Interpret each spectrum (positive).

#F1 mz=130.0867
84.0816  1.000 <C5H10N+ loss of CH2O2> / 130.0868  0.508 <C6H12NO2+ precursor> / 85.0848  0.096 / 103.0549  0.051 / 95.0500  0.040 / 74.0973  0.036 / 70.0660  0.036 / 83.0499  0.036 / 112.0763  0.032 / 67.0551  0.031
-> C6H12NO2+; most likely C6H11NO2 as [M+H]+. No structure assigned. Confidence 0.91. Eluted at 991 s.

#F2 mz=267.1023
267.1018  1.000 <C17H15O3+ precursor> / 131.0496  0.270 <C9H7O+> / 239.1073  0.234 <C16H15O2+ loss of CO> / 235.0754  0.221 / 209.0973  0.133 <C15H13O+ loss of C2H2O2> / 207.0807  0.121 <C15H11O+ loss of C2H4O2> / 89.0605  0.119 / 121.0653  0.118 <C8H9O+> / 98.9849  0.110 / 189.0666  0.106
-> The ion is C17H15O3+. Confidence 0.98. Eluted at 1023 s.

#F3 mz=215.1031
137.0713  1.000 <C7H9N2O+ loss of C2H6O3> / 215.1032  0.776 <C9H15N2O4+ precursor> / 81.0343  0.629 <C5H5O+> / 80.0503  0.529 <C5H6N+> / 179.0821  0.463 <C9H11N2O2+ loss of 2 H2O> / 197.0930  0.405 <C9H13N2O3+ loss of H2O> / 74.0973  0.392 <C4H12N+> / 198.1135  0.361 / 109.0765  0.292 <C6H9N2+> / 186.0793  0.284
-> C9H15N2O4+; most likely C9H14N2O4 as [M+H]+. No structure assigned. Likely class: Diazines. Confidence 0.98. Eluted at 990 s.
Chance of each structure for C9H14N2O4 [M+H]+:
- 1-(5-methylpyrazin-2-yl)butane-1,2,3,4-tetrol, Cc1cnc(C(O)C(O)C(O)CO)cn1, p=7%
- 1-(6-methylpyrazin-2-yl)butane-1,2,3,4-tetrol, Cc1cncc(C(O)C(O)C(O)CO)n1, p=7%
- other, p=86%

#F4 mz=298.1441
177.0552  1.000 <C10H9O3+> / 298.1446  0.659 <C18H20NO3+ precursor> / 145.0289  0.498 <C9H5O2+> / 105.0706  0.393 <C8H9+> / 178.0588  0.129 / 117.0340  0.085 <C8H5O+> / 131.0497  0.069 <C9H7O+> / 146.0322  0.062 / 106.0739  0.042 / 149.0602  0.032
-> The ion is C18H20NO3+. Likely class: Cinnamic acids and derivatives. Confidence 1.00. Eluted at 985 s.

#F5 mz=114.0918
114.0920  1.000 <C6H12NO+ precursor> / 96.0816  0.064 <C6H10N+ loss of H2O> / 79.0551  0.055 <C6H7+ loss of H2O + NH3> / 69.0707  0.042 <C5H9+ loss of CH3NO> / 97.0656  0.031 <C6H9O+ loss of NH3> / 86.0608  0.021 <C4H8NO+ loss of C2H4> / 68.0504  0.019 <C4H6N+ loss of C2H6O> / 70.0661  0.017 <C4H8N+ loss of C2H4O> / 69.0344  0.013 <C4H5O+ loss of C2H7N> / 96.0450  0.009
-> The ion is C6H12NO+. Confidence 1.00. Eluted at 974 s.

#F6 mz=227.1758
100.1128  1.000 <C6H14N+> / 227.1762  0.813 <C12H23N2O2+ precursor> / 209.1662  0.270 <C12H21N2O+ loss of H2O> / 88.0764  0.226 <C4H10NO+> / 102.0921  0.137 <C5H12NO+> / 96.0815  0.136 <C6H10N+> / 83.0863  0.130 <C6H11+> / 114.0922  0.129 <C6H12NO+> / 96.0453  0.118 <C5H6NO+> / 70.0658  0.100 <C4H8N+>
-> The ion is C12H23N2O2+. Confidence 0.90. Eluted at 970 s.

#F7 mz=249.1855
249.1854  1.000 <C16H25O2+ precursor> / 79.0551  0.357 <C6H7+> / 81.0707  0.334 <C6H9+> / 93.0706  0.330 <C7H9+> / 107.0861  0.310 <C8H11+> / 135.1171  0.309 <C10H15+> / 232.1079  0.301 / 172.0873  0.278 / 214.0980  0.259 / 186.1030  0.244
-> The ion is C16H25O2+. Confidence 1.00. Eluted at 1009 s.

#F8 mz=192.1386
192.1387  1.000 <C12H18NO+ precursor> / 119.0497  0.694 <C8H7O+ loss of C4H11N> / 133.0653  0.541 <C9H9O+ loss of C3H9N> / 105.0706  0.376 <C8H9+ loss of C4H9NO> / 175.0876  0.094 / 128.0197  0.090 / 133.1018  0.085 <C10H13+ loss of C2H5NO> / 120.0530  0.079 / 58.0660  0.077 <C3H8N+> / 98.0606  0.068 <C5H8NO+ loss of C7H10>
-> The ion is C12H18NO+. Confidence 0.99. Eluted at 1019 s.

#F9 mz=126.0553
126.0555  1.000 <C6H8NO2+ precursor> / 108.0450  0.314 <C6H6NO+ loss of H2O> / 80.0503  0.042 <C5H6N+ loss of CH2O2> / 109.0486  0.038 / 81.0343  0.021 <C5H5O+ loss of CH3NO> / 109.0292  0.016 <C6H5O2+ loss of NH3> / 109.0766  0.012 / 53.0394  0.010 / 98.0607  0.009
-> The ion is C6H8NO2+. Confidence 1.00. Eluted at 964 s.

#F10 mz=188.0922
188.0936  1.000 <C8H14NO4+ precursor> / 81.0342  0.999 <C5H5O+> / 106.9053  0.528 / 170.0819  0.466 <C8H12NO3+ loss of H2O> / 88.0222  0.399 / 97.1017  0.334 <C7H13+ loss of CHNO4> / 83.0861  0.303 <C6H11+> / 128.0710  0.294 <C6H10NO2+ loss of C2H4O2> / 161.0713  0.273 / 125.0965  0.266
-> The ion is C8H14NO4+. Confidence 0.98. Eluted at 998 s.

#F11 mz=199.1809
74.0973  1.000 <C4H12N+> / 199.1811  0.375 <C11H23N2O+ precursor> / 100.0764  0.322 <C5H10NO+ loss of C6H13N> / 163.0870  0.063 / 181.0977  0.062 / 83.0862  0.061 <C6H11+> / 146.9619  0.053 / 72.0452  0.051 <C3H6NO+> / 121.0765  0.049 / 135.0923  0.049
-> C11H23N2O+; most likely C11H22N2O as [M+H]+. No structure assigned. Likely class: Organic carbonic acids and derivatives. Confidence 0.98. Eluted at 965 s.
Chance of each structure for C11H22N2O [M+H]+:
- 3-cyclohexyl-1,1-diethylurea, CCN(CC)C(=O)NC1CCCCC1, p=17%
- 3-(cyclopentylmethyl)-1,1-diethylurea, CCN(CC)C(=O)NCC1CCCC1, p=5%
- other, p=78%

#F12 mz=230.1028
98.0607  1.000 <C5H8NO+> / 213.0672  0.641 / 130.1231  0.613 <C7H16NO+ loss of C3O4> / 86.0609  0.553 <C4H8NO+> / 230.1008  0.465 <C10H16NO5+ precursor> / 185.0714  0.436 / 194.0809  0.282 / 212.0917  0.279 / 166.0864  0.175 <C9H12NO2+ loss of CH2O2 + H2O> / 81.0342  0.159 <C5H5O+>
-> The ion is C10H16NO5+. Confidence 0.99. Eluted at 1012 s.

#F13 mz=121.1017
105.0705  1.000 <C8H9+ loss of CH4> / 93.0706  0.144 <C7H9+ loss of C2H4> / 121.1017  0.118 <C9H13+ precursor> / 79.0550  0.094 <C6H7+ loss of C3H6> / 103.0549  0.053 / 94.0659  0.053 / 91.0549  0.045 <C7H7+ loss of C2H6> / 93.0455  0.031 / 67.0551  0.026 / 80.0501  0.021
-> The ion is C9H13+. Likely class: Benzene and substituted derivatives. Confidence 1.00. Eluted at 967 s.

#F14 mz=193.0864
133.0653  1.000 <C9H9O+ loss of C2H4O2> / 118.0418  0.831 <C8H6O+•> / 105.0706  0.682 <C8H9+ loss of C3H4O3> / 134.0604  0.604 / 176.1074  0.515 / 165.0915  0.498 <C10H13O2+ loss of CO> / 135.0445  0.421 <C8H7O2+ loss of C3H6O> / 193.0846  0.417 / 150.0680  0.410 <C9H10O2+•> / 124.0525  0.330 <C7H8O2+•>
-> The ion is C11H13O3+. Confidence 1.00. Eluted at 1026 s.

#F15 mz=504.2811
203.1797  1.000 <C15H23+> / 95.0862  0.434 <C7H11+> / 147.1172  0.348 <C11H15+> / 93.0706  0.340 <C7H9+> / 109.1018  0.329 <C8H13+> / 107.0861  0.274 <C8H11+> / 123.1172  0.236 <C9H15+> / 127.0394  0.227 <C6H7O3+> / 81.0705  0.226 <C6H9+> / 119.0859  0.204 <C9H11+>
-> C24H42NO10+; most likely C24H38O10 as [M+NH4]+. No structure assigned. Confidence 0.95. Eluted at 954 s.

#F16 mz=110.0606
110.0606  1.000 <C6H8NO+ precursor> / 83.0499  0.055 <C5H7O+ loss of HCN> / 82.0659  0.041 <C5H8N+ loss of CO> / 55.0552  0.024 <C4H7+ loss of C2HNO> / 93.0455  0.017 / 83.0609  0.016 / 65.0394  0.015 <C5H5+ loss of CH3NO> / 68.0504  0.013 <C4H6N+ loss of C2H2O> / 67.0424  0.009 / 69.0342  0.009 <C4H5O+ loss of C2H3N>
-> The ion is C6H8NO+. Confidence 0.95. Eluted at 957 s.

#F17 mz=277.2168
277.2168  1.000 <C18H29O2+ precursor> / 137.0602  0.700 <C8H9O2+> / 81.0707  0.410 <C6H9+> / 93.0707  0.356 <C7H9+> / 121.1018  0.336 <C9H13+> / 107.0863  0.317 <C8H11+> / 135.1173  0.283 <C10H15+> / 79.0550  0.255 <C6H7+> / 95.0863  0.248 <C7H11+> / 149.1333  0.165 <C11H17+>
-> The ion is C18H29O2+. Likely class: Fatty Acyls. Confidence 1.00. Eluted at 1030 s.

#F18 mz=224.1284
224.1288  1.000 <C12H18NO3+ precursor> / 93.0706  0.565 <C7H9+> / 165.0552  0.443 <C9H9O3+ loss of C3H9N> / 121.0654  0.279 <C8H9O+> / 79.0551  0.187 <C6H7+> / 91.0548  0.118 <C7H7+> / 58.0661  0.114 <C3H8N+> / 151.0217  0.109 / 207.1134  0.096 / 81.0342  0.095 <C5H5O+>
-> The ion is C12H18NO3+. Confidence 1.00. Eluted at 982 s.
Chance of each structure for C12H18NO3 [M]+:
- tyrosine betaine, C[N+](C)(C)C(Cc1ccc(O)cc1)C(=O)O, p=10%
- C[N+](C)(C)CC(OC(=O)O)c1ccccc1 (in silico), p=5%
- other, p=85%

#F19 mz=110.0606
110.0606  1.000 <C6H8NO+ precursor> / 83.0499  0.060 <C5H7O+ loss of HCN> / 82.0659  0.041 <C5H8N+ loss of CO> / 55.0552  0.026 <C4H7+ loss of C2HNO> / 68.0503  0.020 <C4H6N+ loss of C2H2O> / 83.0609  0.017 / 93.0455  0.013 / 65.0395  0.011 <C5H5+ loss of CH3NO> / 69.0344  0.011 <C4H5O+ loss of C2H3N> / 67.0426  0.009
-> The ion is C6H8NO+. Confidence 0.95. Eluted at 1003 s.

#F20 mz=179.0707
119.0498  1.000 <C8H7O+ loss of C2H4O2> / 91.0550  0.932 <C7H7+ loss of C3H4O3> / 147.0446  0.448 <C9H7O2+ loss of CH4O> / 179.0686  0.225 / 151.0760  0.217 <C9H11O2+ loss of CO> / 120.0530  0.180 / 162.0764  0.133 / 134.0606  0.131 / 85.0293  0.123 <C4H5O2+ loss of C6H6O> / 123.0811  0.122 <C8H11O+ loss of C2O2>
-> The ion is C10H11O3+. Confidence 1.00. Eluted at 1025 s.

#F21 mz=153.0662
126.0556  1.000 <C6H8NO2+ loss of HCN> / 108.0451  0.707 <C6H6NO+ loss of CH3NO> / 125.0716  0.315 <C6H9N2O+ loss of CO> / 136.0762  0.280 / 153.0659  0.275 <C7H9N2O2+ precursor> / 135.0919  0.156 / 135.0557  0.145 <C7H7N2O+ loss of H2O> / 80.0504  0.144 <C5H6N+ loss of C2H3NO2> / 98.0609  0.126 <C5H8NO+ loss of C2HNO> / 107.0610  0.096 <C6H7N2+ loss of CH2O2>
-> C7H9N2O2+; most likely C7H8N2O2 as [M+H]+. No structure assigned. Confidence 0.83. Eluted at 990 s.

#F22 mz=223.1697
93.0706  1.000 <C7H9+> / 165.0551  0.649 / 121.0653  0.382 <C8H9O+> / 79.0551  0.285 <C6H7+> / 121.1017  0.218 <C9H13+> / 81.0707  0.217 <C6H9+> / 95.0863  0.207 <C7H11+> / 58.0661  0.192 / 223.1696  0.186 <C14H23O2+ precursor> / 91.0549  0.175 <C7H7+>
-> The ion is C14H23O2+. Confidence 1.00. Eluted at 986 s.

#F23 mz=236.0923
236.0919  1.000 <C12H14NO4+ precursor> / 69.0708  0.790 <C5H9+> / 81.0706  0.712 <C6H9+> / 95.0862  0.686 <C7H11+> / 139.1123  0.605 / 121.1018  0.601 <C9H13+> / 194.0818  0.555 <C10H12NO3+ loss of C2H2O> / 97.0655  0.509 <C6H9O+> / 93.0706  0.495 <C7H9+> / 67.0551  0.452 <C5H7+>
-> The ion is C12H14NO4+. Confidence 0.97. Eluted at 984 s.

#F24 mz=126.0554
126.0555  1.000 <C6H8NO2+ precursor> / 108.0451  0.284 <C6H6NO+ loss of H2O> / 109.0484  0.037 / 80.0503  0.036 <C5H6N+ loss of CH2O2> / 81.0343  0.022 <C5H5O+ loss of CH3NO> / 109.0289  0.014 <C6H5O2+ loss of NH3> / 109.0766  0.011
-> The ion is C6H8NO2+. Confidence 1.00. Eluted at 1010 s.

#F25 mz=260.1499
106.0506  1.000 <C3H8NO3+> / 109.1018  0.352 <C8H13+> / 60.0454  0.329 <C2H6NO+> / 67.0551  0.292 <C5H7+> / 88.0401  0.187 <C3H6NO2+> / 260.1504  0.162 <C12H22NO5+ precursor> / 242.1399  0.116 <C12H20NO4+ loss of H2O> / 173.1180  0.116 <C9H17O3+ loss of C3H5NO2> / 108.0452  0.107 <C6H6NO+> / 105.0705  0.083 <C8H9+>
-> C12H22NO5+; most likely C12H21NO5 as [M+H]+. No structure assigned. Confidence 0.97. Eluted at 1009 s.

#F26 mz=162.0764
144.0660  1.000 <C6H10NO3+ loss of H2O> / 162.0767  0.594 <C6H12NO4+ precursor> / 60.0453  0.522 <C2H6NO+> / 85.0292  0.456 <C4H5O2+ loss of C2H7NO2> / 86.0244  0.392 <C3H4NO2+ loss of C3H8O2> / 116.0712  0.294 <C5H10NO2+ loss of CH2O2> / 126.0555  0.278 <C6H8NO2+ loss of 2 H2O> / 98.0608  0.259 <C5H8NO+ loss of CH2O2 + H2O> / 84.0452  0.161 <C4H6NO+ loss of C2H6O3> / 58.0297  0.154 <C2H4NO+>
-> The ion is C6H12NO4+. Confidence 1.00. Eluted at 1004 s.
Chance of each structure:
- 2-amino-3,4,5,6-tetrahydroxyhexanal, NC(C=O)C(O)C(O)C(O)CO as [M+H-H2O]+, p=11%
- Glucosamine, NC1C(O)OC(CO)C(O)C1O as [M+H-H2O]+, p=5%
- 3-amino-2,3-dideoxy-scyllo-inosose, NC1CC(=O)C(O)C(O)C1O as [M+H]+, p=3%
- other, p=81%

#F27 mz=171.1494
171.1497  1.000 <C9H19N2O+ precursor> / 89.0717  0.828 <C3H9N2O+ loss of C6H10> / 72.0453  0.717 <C3H6NO+ loss of C6H13N> / 126.0556  0.417 / 83.0863  0.196 <C6H11+ loss of C3H8N2O> / 55.0552  0.095 <C4H7+> / 153.0658  0.080 / 98.0607  0.079 <C5H8NO+ loss of C4H11N> / 111.0558  0.058 / 148.9774  0.053
-> C9H19N2O+; most likely C9H18N2O as [M+H]+. No structure assigned. Confidence 0.95. Eluted at 974 s.
Chance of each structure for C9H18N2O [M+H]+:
- 3-Cyclohexyl-1,1-dimethylurea, CN(C)C(=O)NC1CCCCC1, p=20%
- other, p=80%

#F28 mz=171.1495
171.1497  1.000 <C9H19N2O+ precursor> / 89.0717  0.919 <C3H9N2O+ loss of C6H10> / 72.0453  0.786 <C3H6NO+ loss of C6H13N> / 126.0555  0.422 / 83.0863  0.208 <C6H11+ loss of C3H8N2O> / 57.0708  0.088 <C4H9+> / 55.0551  0.076 <C4H7+> / 153.0659  0.074 / 111.0560  0.062 / 98.0607  0.061 <C5H8NO+ loss of C4H11N>
-> C9H19N2O+; most likely C9H18N2O as [M+H]+. No structure assigned. Confidence 0.95. Eluted at 1020 s.
Chance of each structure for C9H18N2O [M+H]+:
- 3-Cyclohexyl-1,1-dimethylurea, CN(C)C(=O)NC1CCCCC1, p=20%
- other, p=80%

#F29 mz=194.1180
194.1182  1.000 <C11H16NO2+ precursor> / 138.0554  0.675 <C7H8NO2+ loss of C4H8> / 120.0450  0.146 <C7H6NO+ loss of C4H10O> / 176.1074  0.120 <C11H14NO+ loss of H2O> / 135.0446  0.101 <C8H7O2+ loss of C3H9N> / 89.0605  0.068 / 139.0591  0.064 / 147.0684  0.054 / 124.0400  0.051 <C6H6NO2+ loss of C5H10> / 57.0709  0.047 <C4H9+>
-> The ion is C11H16NO2+. Confidence 1.00. Eluted at 1007 s.

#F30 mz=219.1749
219.1748  1.000 <C15H23O+ precursor> / 203.1434  0.153 <C14H19O+ loss of CH4> / 119.0861  0.109 <C9H11+> / 95.0861  0.104 <C7H11+> / 109.1016  0.104 <C8H13+> / 91.0547  0.103 <C7H7+> / 159.1174  0.097 <C12H15+ loss of C3H8O> / 205.1596  0.095 <C14H21O+ loss of CH2> / 145.1015  0.088 <C11H13+ loss of C4H10O> / 106.0658  0.080
-> The ion is C15H23O+. Confidence 1.00. Eluted at 1011 s.

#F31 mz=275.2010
275.2014  1.000 <C18H27O2+ precursor> / 105.0706  0.263 <C8H9+> / 133.1017  0.217 <C10H13+> / 119.0862  0.195 <C9H11+> / 91.0549  0.178 <C7H7+> / 95.0864  0.157 <C7H11+> / 147.1172  0.143 <C11H15+> / 93.0706  0.136 <C7H9+> / 81.0707  0.125 <C6H9+> / 67.0550  0.112 <C5H7+>
-> The ion is C18H27O2+. Likely class: Fatty Acyls. Confidence 1.00. Eluted at 984 s.

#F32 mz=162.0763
144.0660  1.000 <C6H10NO3+ loss of H2O> / 162.0767  0.485 <C6H12NO4+ precursor> / 60.0453  0.474 <C2H6NO+> / 85.0292  0.423 <C4H5O2+ loss of C2H7NO2> / 86.0244  0.327 <C3H4NO2+ loss of C3H8O2> / 126.0555  0.271 <C6H8NO2+ loss of 2 H2O> / 105.0341  0.266 / 116.0712  0.257 <C5H10NO2+ loss of CH2O2> / 98.0608  0.228 <C5H8NO+ loss of CH2O2 + H2O> / 58.0297  0.145 <C2H4NO+>
-> The ion is C6H12NO4+. Confidence 1.00. Eluted at 959 s.
Chance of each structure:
- 2-amino-3,4,5,6-tetrahydroxyhexanal, NC(C=O)C(O)C(O)C(O)CO as [M+H-H2O]+, p=11%
- Glucosamine, NC1C(O)OC(CO)C(O)C1O as [M+H-H2O]+, p=5%
- 3-amino-2,3-dideoxy-scyllo-inosose, NC1CC(=O)C(O)C(O)C1O as [M+H]+, p=3%
- other, p=81%

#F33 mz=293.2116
293.2118  1.000 <C18H29O3+ precursor> / 151.1122  0.533 <C10H15O+> / 275.2015  0.427 <C18H27O2+ loss of H2O> / 95.0498  0.250 <C6H7O+> / 93.0706  0.243 <C7H9+> / 95.0862  0.233 <C7H11+> / 81.0707  0.227 <C6H9+> / 107.0862  0.210 <C8H11+> / 83.0864  0.198 <C6H11+> / 69.0708  0.169 <C5H9+>
-> The ion is C18H29O3+. Likely class: Fatty Acyls. Possibly formed in the source. Confidence 1.00. Eluted at 964 s.

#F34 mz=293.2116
293.2114  1.000 <C18H29O3+ precursor> / 275.2014  0.480 <C18H27O2+ loss of H2O> / 95.0863  0.298 <C7H11+> / 81.0707  0.240 <C6H9+> / 107.0863  0.240 <C8H11+> / 67.0551  0.237 <C5H7+> / 79.0551  0.227 <C6H7+> / 93.0706  0.212 <C7H9+> / 276.2051  0.170 / 95.0499  0.164 <C6H7O+>
-> The ion is C18H29O3+. Likely class: Fatty Acyls. Confidence 1.00. Eluted at 1010 s.

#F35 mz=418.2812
106.0506  1.000 <C3H8NO3+> / 60.0454  0.420 <C2H6NO+> / 382.2602  0.356 <C21H36NO5+ loss of 2 H2O> / 88.0401  0.173 <C3H6NO2+> / 277.2172  0.137 <C18H29O2+> / 383.2632  0.117 / 95.0863  0.104 <C7H11+> / 400.2744  0.094 / 81.0706  0.092 <C6H9+> / 364.2487  0.091
-> C21H40NO7+; most likely C21H39NO7 as [M+H]+. No structure assigned. Likely class: Carboxylic acids and derivatives. Confidence 0.98. Eluted at 955 s.

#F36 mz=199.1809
74.0973  1.000 <C4H12N+> / 199.1809  0.353 <C11H23N2O+ precursor> / 100.0765  0.318 <C5H10NO+ loss of C6H13N> / 163.0872  0.114 / 83.0863  0.077 <C6H11+> / 72.0453  0.072 <C3H6NO+> / 181.0979  0.066 / 121.0765  0.057 / 109.0768  0.055 <C6H9N2+ loss of C5H14O> / 75.1006  0.050
-> C11H23N2O+; most likely C11H22N2O as [M+H]+. No structure assigned. Likely class: Organic carbonic acids and derivatives. Confidence 0.97. Eluted at 1012 s.
Chance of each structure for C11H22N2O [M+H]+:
- 3-cyclohexyl-1,1-diethylurea, CCN(CC)C(=O)NC1CCCCC1, p=17%
- 3-(cyclopentylmethyl)-1,1-diethylurea, CCN(CC)C(=O)NCC1CCCC1, p=5%
- other, p=78%

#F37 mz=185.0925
144.0660  1.000 <C6H10NO3+ loss of C2H3N> / 149.0713  0.726 <C8H9N2O+ loss of 2 H2O> / 126.0555  0.681 <C6H8NO2+ loss of C2H5NO> / 167.0819  0.547 <C8H11N2O2+ loss of H2O> / 185.0927  0.524 <C8H13N2O3+ precursor> / 121.0766  0.382 <C7H9N2+ loss of CH2O2 + H2O> / 122.0606  0.310 <C7H8NO+ loss of CH5NO2> / 107.0610  0.253 <C6H7N2+ loss of C2H6O3> / 168.0660  0.213 <C8H10NO3+ loss of NH3> / 98.0608  0.172 <C5H8NO+ loss of C3H5NO2>
-> The ion is C8H13N2O3+. Confidence 0.99. Eluted at 996 s.

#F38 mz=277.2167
277.2168  1.000 <C18H29O2+ precursor> / 93.0707  0.318 <C7H9+> / 81.0707  0.236 <C6H9+> / 79.0551  0.214 <C6H7+> / 67.0551  0.196 <C5H7+> / 107.0862  0.190 <C8H11+> / 95.0863  0.183 <C7H11+> / 135.1173  0.152 <C10H15+> / 121.1017  0.149 <C9H13+> / 259.2065  0.113 <C18H27O+ loss of H2O>
-> The ion is C18H29O2+. Confidence 1.00. Eluted at 974 s.

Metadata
Organism or sample type: Cyrtopodium glutiniferum
MS platform: Q Exactive Plus
Preparation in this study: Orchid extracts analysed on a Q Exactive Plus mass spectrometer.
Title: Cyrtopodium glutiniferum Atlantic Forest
